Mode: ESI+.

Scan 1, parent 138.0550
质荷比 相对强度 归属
82.0657 6.6 C5H8N+ loss of C2O2
92.0499 5.6 C6H6N+ loss of CH2O2
93.0704 5.1
94.0657 5.1 C6H8N+ loss of CO2
95.0496 27.6 C6H7O+ loss of HNCO
95.0860 11.1
96.0449 36.8 C5H6NO+ loss of C2H2O
97.0289 2.5
110.0604 15.6 C6H8NO+ loss of CO
111.0445 2.7
120.0446 56.7 C7H6NO+ loss of H2O
121.0286 98.8 C7H5O2+ loss of NH3
121.0649 5.8
138.0550 100.0 C7H8NO2+ (precursor)
Result: The ion is C7H8NO2+. It comes off at 5.6 min.

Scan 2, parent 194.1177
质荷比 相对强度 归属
95.0499 1.1
103.0547 1.9
107.0496 11.6 C7H7O+ loss of C4H9NO
120.0811 1.8
133.0525 1.3
134.0601 2.0
135.0442 85.3 C8H7O2+ loss of C3H9N
148.0760 3.3
152.0708 4.5 C8H10NO2+ loss of C3H6
152.0815 1.1
176.0703 8.2
176.0896 1.5
176.1067 1.7
194.1176 100.0 C11H16NO2+ (precursor)
Result: The ion is C11H16NO2+. It comes off at 5.6 min.

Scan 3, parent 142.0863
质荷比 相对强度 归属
72.0451 4.9 C3H6NO+ loss of C4H6O
73.0291 5.2 C3H5O2+ loss of C4H7N
81.0704 1.3
82.0293 6.4 C4H4NO+ loss of C3H8O
83.0133 1.9
96.0448 61.3 C5H6NO+ loss of C2H6O
97.0652 1.3
98.0605 1.0
100.0397 100.0 C4H6NO2+ loss of C3H6
114.0552 13.8 C5H8NO2+ loss of C2H4
124.0395 1.7
124.0758 1.4
142.0862 3.1 C7H12NO2+ (precursor)
Result: The ion is C7H12NO2+. It comes off at 5.6 min.

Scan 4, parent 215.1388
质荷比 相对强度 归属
70.0659 16.9 C4H8N+
82.0657 8.6 C5H8N+
84.0450 21.4 C4H6NO+
86.0970 100.0 C5H12N+
98.0604 5.9 C5H8NO+
100.0761 4.3 C5H10NO+
130.0501 7.2 C5H8NO3+ loss of C5H11N
155.0818 4.3 C7H11N2O2+ loss of C3H8O
169.0976 4.6 C8H13N2O2+ loss of C2H6O
169.1337 5.9 C9H17N2O+ loss of CH2O2
197.0716 7.2
197.0926 9.4
198.1126 76.5 C10H16NO3+ loss of NH3
215.1400 24.2 C10H19N2O3+ (precursor)
Result: C10H19N2O3+; most likely C10H18N2O3 as [M+H]+. No structure assigned. Likely class: Carboxylic acids and derivatives. It comes off at 5.6 min.
Ranked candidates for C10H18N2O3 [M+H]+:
  2-amino-5-oxo-5-piperidin-1-ylpentanoic acid, NC(CCC(=O)N1CCCCC1)C(=O)O (in silico) 13%
  none of these 87%

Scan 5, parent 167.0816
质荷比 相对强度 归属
80.0501 5.1 C5H6N+ loss of C3H5NO2
83.0610 55.9 C4H7N2+ loss of C4H4O2
84.0450 24.6 C4H6NO+ loss of C4H5NO
107.0859 3.4
107.9064 9.1
108.0448 12.4 C6H6NO+ loss of C2H5NO
113.9640 3.9
121.0841 3.9
125.0711 100.0 C6H9N2O+ loss of C2H2O
125.9169 4.2
139.0862 3.7
143.9272 15.0
149.0596 4.2
167.0813 12.0 C8H11N2O2+ (precursor)
Result: The ion is C8H11N2O2+. It comes off at 5.7 min.

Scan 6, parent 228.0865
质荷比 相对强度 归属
70.0658 5.3 C4H8N+
72.0815 10.5 C4H10N+
81.0341 3.5
84.0450 14.4 C4H6NO+
98.0606 16.1 C5H8NO+
108.0446 4.9 C6H6NO+
124.0394 7.3 C6H6NO2+
126.0551 100.0 C6H8NO2+
150.0551 5.0 C8H8NO2+ loss of C2H6O3
168.0656 52.2 C8H10NO3+ loss of C2H4O2
182.1535 3.9
183.1129 17.2
211.1077 12.1
228.0839 3.7
Result: The ion is C10H14NO5+. It comes off at 5.8 min.

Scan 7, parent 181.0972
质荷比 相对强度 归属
70.0658 8.8 C4H8N+
80.0501 4.7 C5H6N+
97.0765 27.1 C5H9N2+ loss of C4H4O2
98.0605 14.7 C5H8NO+ loss of C4H5NO
107.0608 12.0 C6H7N2+ loss of C3H6O2
121.0762 10.4 C7H9N2+ loss of C2H4O2
125.0711 18.8 C6H9N2O+ loss of C3H4O
133.0397 51.3 C7H5N2O+ loss of C2H8O
135.0553 11.9 C7H7N2O+ loss of C2H6O
139.0867 35.6 C7H11N2O+ loss of C2H2O
153.1021 6.7 C8H13N2O+ loss of CO
163.0502 11.1
163.1229 16.6
181.0971 100.0 C9H13N2O2+ (precursor)
Result: The ion is C9H13N2O2+. It comes off at 5.8 min.

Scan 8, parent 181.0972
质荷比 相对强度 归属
72.0816 24.3 C4H10N+
83.0611 65.6 C4H7N2+ loss of C5H6O2
84.0450 59.4 C4H6NO+ loss of C5H7NO
99.0557 37.5 C4H7N2O+ loss of C5H6O
119.0607 60.1 C7H7N2+ loss of C2H6O2
123.0556 39.3 C6H7N2O+ loss of C3H6O
123.0639 36.9
125.0711 69.9 C6H9N2O+ loss of C3H4O
137.0600 21.6 C8H9O2+ loss of CH4N2
137.0710 39.4 C7H9N2O+ loss of C2H4O
138.0914 23.4 C8H12NO+ loss of HNCO
141.0656 100.0 C6H9N2O2+ loss of C3H4
147.0552 30.0 C8H7N2O+ loss of CH6O
165.0657 52.8 C8H9N2O2+ loss of CH4
Result: The ion is C9H13N2O2+. It comes off at 5.8 min.

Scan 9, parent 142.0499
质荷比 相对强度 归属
72.0450 8.9 C3H6NO+ loss of C3H2O2
73.0290 4.9 C3H5O2+ loss of C3H3NO
79.0548 10.3
81.0704 9.8
82.0293 6.2 C4H4NO+ loss of C2H4O2
83.0133 2.0
96.0449 58.5 C5H6NO+ loss of CH2O2
97.0652 15.0
100.0397 100.0 C4H6NO2+ loss of C2H2O
107.0495 1.7
114.0552 15.9 C5H8NO2+ loss of CO
124.0394 2.5
125.0598 5.9
142.0499 13.2 C6H8NO3+ (precursor)
Result: The ion is C6H8NO3+. It comes off at 5.8 min.

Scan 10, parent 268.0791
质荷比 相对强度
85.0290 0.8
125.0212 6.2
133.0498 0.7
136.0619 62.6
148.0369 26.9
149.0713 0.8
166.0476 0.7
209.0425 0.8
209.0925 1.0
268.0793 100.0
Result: Unknown. It comes off at 5.8 min.

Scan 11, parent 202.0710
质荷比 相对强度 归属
72.0451 28.2 C3H6NO+
81.0340 8.4 C5H5O+
84.0449 13.6 C4H6NO+
88.0398 9.0 C3H6NO2+
96.0448 81.8 C5H6NO+
97.0288 14.3 C5H5O2+
98.0605 26.6 C5H8NO+
112.0396 39.8 C5H6NO2+ loss of C3H6O3
113.0236 39.9 C5H5O3+ loss of C3H7NO2
114.0552 57.1 C5H8NO2+ loss of C3H4O3
124.0394 54.5 C6H6NO2+ loss of C2H6O3
125.0234 39.6 C6H5O3+ loss of C2H7NO2
142.0499 100.0 C6H8NO3+ loss of C2H4O2
160.0604 26.8 C6H10NO4+ loss of C2H2O
Result: The ion is C8H12NO5+. It comes off at 5.9 min.
Ranked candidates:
  CC(=O)NC1C(=O)OC(CO)C(O)C1O as [M+H-H2O]+ 15%
  CC(=O)NC1=CC(O)C(CO)OC1=O as [M+H]+ 12%
  CC(=O)NC1C2OCC(O2)C2OC12O as [M+H]+ 5%
  none of these 68%

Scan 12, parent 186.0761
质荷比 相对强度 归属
81.0705 3.3
84.0450 60.2 C4H6NO+
96.0449 12.5 C5H6NO+ loss of C3H6O3
97.0289 3.4
98.0605 13.0 C5H8NO+ loss of C3H4O3
109.0287 3.3
109.0651 4.5 C7H9O+ loss of CH3NO3
114.0552 5.1 C5H8NO2+ loss of C3H4O2
124.0395 7.9 C6H6NO2+ loss of C2H6O2
126.0551 100.0 C6H8NO2+ loss of C2H4O2
138.0550 45.1 C7H8NO2+ loss of CH4O2
144.0655 29.2 C6H10NO3+ loss of C2H2O
168.0654 10.4 C8H10NO3+ loss of H2O
186.0764 16.5 C8H12NO4+ (precursor)
Result: The ion is C8H12NO4+. It comes off at 5.9 min.

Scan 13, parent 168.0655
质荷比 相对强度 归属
80.0500 6.3 C5H6N+ loss of C3H4O3
81.0341 4.3 C5H5O+ loss of C3H5NO2
96.0448 13.0 C5H6NO+ loss of C3H4O2
98.0605 25.2 C5H8NO+ loss of C3H2O2
108.0447 13.5 C6H6NO+ loss of C2H4O2
109.0481 5.3
122.0602 6.7 C7H8NO+ loss of CH2O2
124.0394 7.5 C6H6NO2+ loss of C2H4O
125.0712 5.3
126.0551 100.0 C6H8NO2+ loss of C2H2O
126.0745 14.3
138.0550 12.5 C7H8NO2+ loss of CH2O
150.0549 5.5 C8H8NO2+ loss of H2O
168.0654 20.8 C8H10NO3+ (precursor)
Result: The ion is C8H10NO3+. It comes off at 5.9 min.

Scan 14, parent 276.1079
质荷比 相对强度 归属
81.0340 2.0
84.0449 6.0 C4H6NO+
96.0448 10.2 C5H6NO+
97.0288 3.1
98.0604 7.5 C5H8NO+
99.0444 1.3
109.0287 3.6
126.0550 18.9 C6H8NO2+
127.0390 1.8
138.0549 100.0 C7H8NO2+
144.0654 21.3 C6H10NO3+
168.0654 15.5 C8H10NO3+
186.0760 10.9 C8H12NO4+ loss of C3H6O3
276.1080 4.2 C11H18NO7+ (precursor)
Result: The ion is C11H18NO7+. Likely class: Organooxygen compounds. It comes off at 6.0 min.

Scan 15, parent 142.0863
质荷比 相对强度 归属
70.0658 32.3 C4H8N+ loss of C3H4O2
84.0450 43.1 C4H6NO+ loss of C3H6O
84.0813 34.1 C5H10N+ loss of C2H2O2
84.9603 35.5
85.0290 24.9 C4H5O2+ loss of C3H7N
98.0605 100.0 C5H8NO+ loss of C2H4O
98.0968 10.9 C6H12N+ loss of CO2
102.0553 26.2 C4H8NO2+ loss of C3H4
102.0917 11.3
102.9707 11.6
116.9723 10.1
120.9810 10.0
126.0552 12.4 C6H8NO2+ loss of CH4
126.0915 85.8
Result: The ion is C7H12NO2+. It comes off at 6.0 min.

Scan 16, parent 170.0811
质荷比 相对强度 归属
70.0658 8.4 C4H8N+
71.0692 5.8
81.0705 8.6 C6H9+ loss of C2H3NO3
83.0498 7.8 C5H7O+ loss of C3H5NO2
96.0812 9.4 C6H10N+ loss of C2H2O3
110.0604 9.4 C6H8NO+ loss of C2H4O2
111.0443 15.9 C6H7O2+ loss of C2H5NO
124.0759 16.8 C7H10NO+ loss of CH2O2
126.0915 5.0 C7H12NO+ loss of CO2
128.0707 100.0 C6H10NO2+ loss of C2H2O
142.0864 5.4 C7H12NO2+ loss of CO
152.0708 16.3 C8H10NO2+ loss of H2O
152.0901 7.0
170.0811 21.1 C8H12NO3+ (precursor)
Result: The ion is C8H12NO3+. It comes off at 6.0 min.

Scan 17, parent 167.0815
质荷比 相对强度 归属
70.0658 100.0 C4H8N+ loss of C4H3NO2
72.0451 10.1 C3H6NO+ loss of C5H5NO
83.0610 5.3 C4H7N2+ loss of C4H4O2
96.0812 6.4 C6H10N+ loss of C2HNO2
97.0401 6.8 C4H5N2O+ loss of C4H6O
98.0605 32.6 C5H8NO+ loss of C3H3NO
109.0764 6.5 C6H9N2+ loss of C2H2O2
111.0556 45.9 C5H7N2O+ loss of C3H4O
121.0763 6.7 C7H9N2+ loss of CH2O2
122.0842 6.9
127.0586 11.7
133.0760 9.9
141.1022 11.4
151.0866 71.9
Result: The ion is C8H11N2O2+. It comes off at 6.1 min.

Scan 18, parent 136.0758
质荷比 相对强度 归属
72.9377 2.0
80.0500 1.4
90.9481 1.8
91.0548 100.0 C7H7+ loss of CH3NO
94.9001 1.6
107.0494 1.5
108.0448 2.4
108.0810 1.4
108.9585 1.0
118.0291 2.2
118.0653 2.5
119.0494 15.1 C8H7O+ loss of NH3
125.9613 2.0
136.0757 35.3 C8H10NO+ (precursor)
Result: The ion is C8H10NO+. Likely class: Benzene and substituted derivatives. It comes off at 6.1 min.

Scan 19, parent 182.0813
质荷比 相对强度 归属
80.0502 5.0 C5H6N+
97.0767 3.3
98.0798 3.9
108.0447 5.0 C6H6NO+ loss of C3H6O2
110.0603 3.3 C6H8NO+ loss of C3H4O2
117.0550 4.7 C5H9O3+ loss of C4H3N
122.0602 36.3 C7H8NO+ loss of C2H4O2
123.0681 8.3 C7H9NO+•
136.0758 6.8 C8H10NO+ loss of CH2O2
139.0629 5.5 C7H9NO2+•
140.0708 24.0 C7H10NO2+ loss of C2H2O
140.0900 6.6
164.0705 10.5 C9H10NO2+ loss of H2O
182.0811 100.0 C9H12NO3+ (precursor)
Result: C9H12NO3+; most likely C9H11NO3 as [M+H]+. No structure assigned. It comes off at 6.2 min.

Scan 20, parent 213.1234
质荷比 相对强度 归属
70.0658 4.4 C4H8N+
72.0816 8.0 C4H10N+
82.0657 9.2 C5H8N+
84.0451 3.8
85.0403 13.0 C3H5N2O+
86.0972 2.6
99.0922 31.1 C5H11N2+
104.0714 2.3
113.0349 11.1 C4H5N2O2+
127.0868 100.0 C6H11N2O+ loss of C4H6O2
155.0815 23.5 C7H11N2O2+ loss of C3H6O
171.0330 3.0
189.0436 4.6
197.0922 71.9 C9H13N2O3+ loss of CH4
Result: The ion is C10H17N2O3+. Likely class: Carboxylic acids and derivatives. It comes off at 6.2 min.

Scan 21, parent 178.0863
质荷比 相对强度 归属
91.0547 16.4 C7H7+ loss of C3H5NO2
119.0494 16.2 C8H7O+ loss of C2H5NO
136.0758 100.0 C8H10NO+ loss of C2H2O
178.0862 4.6 C10H12NO2+ (precursor)
Result: The ion is C10H12NO2+. It comes off at 6.2 min.

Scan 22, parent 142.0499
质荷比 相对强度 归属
72.0451 92.1 C3H6NO+ loss of C3H2O2
79.0548 33.3
81.0705 34.3
96.0448 80.1 C5H6NO+ loss of CH2O2
97.0652 48.0
100.0397 100.0 C4H6NO2+ loss of C2H2O
100.0760 40.9
112.0396 12.7 C5H6NO2+ loss of CH2O
113.9639 9.8
114.0552 24.9 C5H8NO2+ loss of CO
124.0394 74.0 C6H6NO2+ loss of H2O
125.0598 20.4
131.9743 9.9
142.0498 37.0 C6H8NO3+ (precursor)
Result: The ion is C6H8NO3+. It comes off at 6.2 min.

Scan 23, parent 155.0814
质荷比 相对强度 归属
71.0498 49.0 C4H7O+ loss of C3H4N2O
79.0549 22.4 C6H7+ loss of CH4N2O2
81.0341 66.2 C5H5O+ loss of C2H6N2O
81.0705 53.4 C6H9+ loss of CH2N2O2
94.0656 25.6 C6H8N+ loss of CH3NO2
96.0449 60.6 C5H6NO+ loss of C2H5NO
99.0446 39.5 C5H7O2+ loss of C2H4N2
109.0288 37.5 C6H5O2+ loss of CH6N2
109.0652 62.7
112.0760 66.3 C6H10NO+ loss of HNCO
113.0713 41.5 C5H9N2O+ loss of C2H2O
137.0598 32.3
137.0710 24.5 C7H9N2O+ loss of H2O
155.0817 100.0 C7H11N2O2+ (precursor)
Result: The ion is C7H11N2O2+. Possibly an in-source product of scan 20. It comes off at 6.3 min.

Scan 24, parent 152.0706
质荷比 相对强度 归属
80.0501 2.4
81.0340 2.7
82.0657 46.4 C5H8N+ loss of C3H2O2
83.0497 60.9 C5H7O+ loss of C3H3NO
107.0494 48.0 C7H7O+ loss of CH3NO
110.0603 100.0 C6H8NO+ loss of C2H2O
125.0598 2.0
134.0600 1.8
152.0704 33.2 C8H10NO2+ (precursor)
Result: The ion is C8H10NO2+. It comes off at 6.3 min.

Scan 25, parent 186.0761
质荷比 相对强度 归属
81.0705 7.9 C6H9+
83.0497 5.7 C5H7O+
84.0450 65.2 C4H6NO+
96.0448 6.9 C5H6NO+ loss of C3H6O3
97.0653 6.8 C6H9O+ loss of C2H3NO3
98.0605 8.0 C5H8NO+ loss of C3H4O3
109.0651 9.2 C7H9O+ loss of CH3NO3
124.0395 6.1 C6H6NO2+ loss of C2H6O2
126.0551 100.0 C6H8NO2+ loss of C2H4O2
127.0586 8.5
138.0550 5.9 C7H8NO2+ loss of CH4O2
144.0658 15.3 C6H10NO3+ loss of C2H2O
144.0852 8.1
186.0767 16.1 C8H12NO4+ (precursor)
Result: The ion is C8H12NO4+. It comes off at 6.3 min.
Ranked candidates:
  CC(=O)NC1C2OCC(O2)C(O)C1O as [M+H-H2O]+ 6%
  N-acetylglucosamine, CC(=O)NC1C(O)OC(CO)C(O)C1O as [M+H-2H2O]+ 5%
  CC(=O)NC1=CC(O)C(CO)OC1O as [M+H-H2O]+ 3%
  none of these 86%

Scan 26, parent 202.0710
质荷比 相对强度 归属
72.0450 27.3 C3H6NO+
84.0449 13.0 C4H6NO+
96.0448 86.8 C5H6NO+
97.0288 15.4 C5H5O2+
98.0605 29.4 C5H8NO+
112.0396 41.3 C5H6NO2+ loss of C3H6O3
113.0235 41.1 C5H5O3+ loss of C3H7NO2
114.0552 60.5 C5H8NO2+ loss of C3H4O3
124.0395 55.0 C6H6NO2+ loss of C2H6O3
125.0235 38.6 C6H5O3+ loss of C2H7NO2
142.0331 16.0
142.0499 100.0 C6H8NO3+ loss of C2H4O2
160.0604 28.1 C6H10NO4+ loss of C2H2O
184.0426 14.9
Result: The ion is C8H12NO5+. It comes off at 6.3 min.
Ranked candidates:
  CC(=O)NC1C(=O)OC(CO)C(O)C1O as [M+H-H2O]+ 15%
  CC(=O)NC1=CC(O)C(CO)OC1=O as [M+H]+ 12%
  CC(=O)NC1C2OCC(O2)C2OC12O as [M+H]+ 5%
  none of these 68%

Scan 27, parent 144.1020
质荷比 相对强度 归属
70.0658 17.0 C4H8N+ loss of C3H6O2
84.0450 42.2 C4H6NO+ loss of C3H8O
84.9603 44.6
85.0290 29.7 C4H5O2+ loss of C3H9N
98.0605 70.3 C5H8NO+ loss of C2H6O
98.0969 17.8 C6H12N+ loss of CH2O2
99.0809 100.0 C6H11O+ loss of CH3NO
102.0554 15.6 C4H8NO2+ loss of C3H6
102.0918 17.1 C5H12NO+ loss of C2H2O
116.9721 41.5
126.0551 16.4
126.0915 73.2 C7H12NO+ loss of H2O
127.0754 29.2 C7H11O2+ loss of NH3
144.1019 48.5 C7H14NO2+ (precursor)
Result: The ion is C7H14NO2+. It comes off at 6.4 min.

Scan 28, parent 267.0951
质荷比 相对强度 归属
74.0607 4.6 C3H8NO+
125.0211 28.1 C4H6NaO3+
136.0619 61.7
138.0535 2.2
148.0369 100.0 C6H7NNaO2+
166.0474 3.6
167.0898 2.7
180.0634 10.4 C7H11NNaO3+ loss of C3H5NO2
181.0666 19.6
190.0491 2.7
208.0580 2.4
209.0425 3.3
239.1005 3.7
240.1035 30.0
Result: C10H16N2NaO5+; most likely C10H16N2O5 as [M+Na]+. No structure assigned. Likely class: Carboxylic acids and derivatives. This ion alone may not settle the call. It comes off at 6.4 min.

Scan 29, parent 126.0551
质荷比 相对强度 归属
80.0501 4.2 C5H6N+ loss of CH2O2
81.0341 2.3
81.0705 3.4
83.0861 1.7
84.0450 100.0 C4H6NO+ loss of C2H2O
84.0813 3.1
84.9602 7.1
96.0449 3.9
98.0605 5.3 C5H8NO+ loss of CO
98.0797 6.8
102.9707 2.3
108.0448 6.4 C6H6NO+ loss of H2O
120.9811 1.6
126.0553 15.7 C6H8NO2+ (precursor)
Result: C6H8NO2+; most likely C6H7NO2 as [M+H]+. No structure assigned. It comes off at 6.4 min.
Ranked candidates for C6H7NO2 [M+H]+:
  1-(3-hydroxy-1H-pyrrol-2-yl)ethanone, CC(=O)c1[nH]ccc1O 4%
  CC(=O)c1cc[nH]c1O (in silico) 4%
  1-(5-hydroxy-1H-pyrrol-2-yl)ethanone, CC(=O)c1ccc(O)[nH]1 4%
  none of these 88%

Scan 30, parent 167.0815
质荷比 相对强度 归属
80.0501 6.0 C5H6N+ loss of C3H5NO2
81.0341 4.7 C5H5O+ loss of C3H6N2O
96.0448 8.7 C5H6NO+ loss of C3H5NO
98.0605 27.4 C5H8NO+ loss of C3H3NO
108.0448 6.7 C6H6NO+ loss of C2H5NO
108.0636 5.3
109.0287 4.0 C6H5O2+ loss of C2H6N2
111.0387 5.3
114.0552 3.8
120.0641 4.3
122.0797 11.6
124.0395 8.8 C6H6NO2+ loss of C2H5N
126.0551 100.0 C6H8NO2+ loss of C2H3N
150.0752 9.8
Result: The ion is C8H11N2O2+. It comes off at 6.6 min.

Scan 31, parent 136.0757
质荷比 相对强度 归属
72.9378 2.4
80.0501 1.2
90.9482 2.0
91.0547 100.0 C7H7+ loss of CH3NO
107.0495 2.3
108.0448 1.6
108.0812 1.0
108.9586 1.1
109.0651 1.7
118.0289 2.6
118.0654 3.4
119.0493 30.2 C8H7O+ loss of NH3
125.9612 2.4
136.0761 47.9 C8H10NO+ (precursor)
Result: The ion is C8H10NO+. It comes off at 6.6 min.

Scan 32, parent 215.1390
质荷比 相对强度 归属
74.0608 7.5 C3H8NO+
85.0403 7.7 C3H5N2O+
86.0970 49.9 C5H12N+
113.0714 7.0 C5H9N2O+
114.0915 8.3 C6H12NO+
126.1277 6.2 C8H16N+ loss of C2H3NO3
127.0868 16.6 C6H11N2O+ loss of C4H8O2
141.1023 57.0 C7H13N2O+ loss of C3H6O2
141.1387 22.8 C8H17N2+ loss of C2H2O3
169.1336 100.0 C9H17N2O+ loss of CH2O2
187.1443 6.5 C9H19N2O2+ loss of CO
197.0919 10.5
197.1285 39.3 C10H17N2O2+ loss of H2O
215.1389 29.2 C10H19N2O3+ (precursor)
Result: C10H19N2O3+; most likely C10H18N2O3 as [M+H]+. No structure assigned. It comes off at 6.6 min.
Ranked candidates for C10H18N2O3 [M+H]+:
  CC(C)CC1NC(=O)C(C(C)O)NC1=O 23%
  3-butan-2-yl-6-(1-hydroxyethyl)piperazine-2,5-dione, CCC(C)C1NC(=O)C(C(C)O)NC1=O (in silico) 10%
  CC(C)CC1NC(C(C)C(=O)O)NC1=O 3%
  none of these 64%

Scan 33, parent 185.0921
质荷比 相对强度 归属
70.0658 2.7
83.0498 3.5
96.0449 40.7 C5H6NO+ loss of C3H7NO2
98.0605 4.2 C5H8NO+ loss of C3H5NO2
108.0448 15.4 C6H6NO+ loss of C2H7NO2
113.0713 8.9 C5H9N2O+ loss of C3H4O2
125.0239 2.0
125.0711 4.0 C6H9N2O+ loss of C2H4O2
126.0551 100.0 C6H8NO2+ loss of C2H5NO
143.0816 99.7 C6H11N2O2+ loss of C2H2O
155.0815 3.0
159.0329 2.7
167.0816 8.2 C8H11N2O2+ loss of H2O
185.0924 5.9 C8H13N2O3+ (precursor)
Result: The ion is C8H13N2O3+. It comes off at 6.6 min.

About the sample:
Source: Streptomyces sp. 11-1-2
MS platform: Q Exactive
Study design: Streptomyces sp. 11-1-2, a potato scab pathogen, was cultured on two nutrient-rich agar media to profile its specialized metabolites, including the phytotoxins nigericin and geldanamycin. Extracts from strain cultures were compared with medium-only controls.
Genotype: wild type
Material: agar culture ethyl acetate extract
Time: 14 days
Medium: yeast extract-malt extract-starch agar
Strain: 11-1-2
Project: Metabolomics of plant pathogen Streptomyces sp. 11-1-2
Accession: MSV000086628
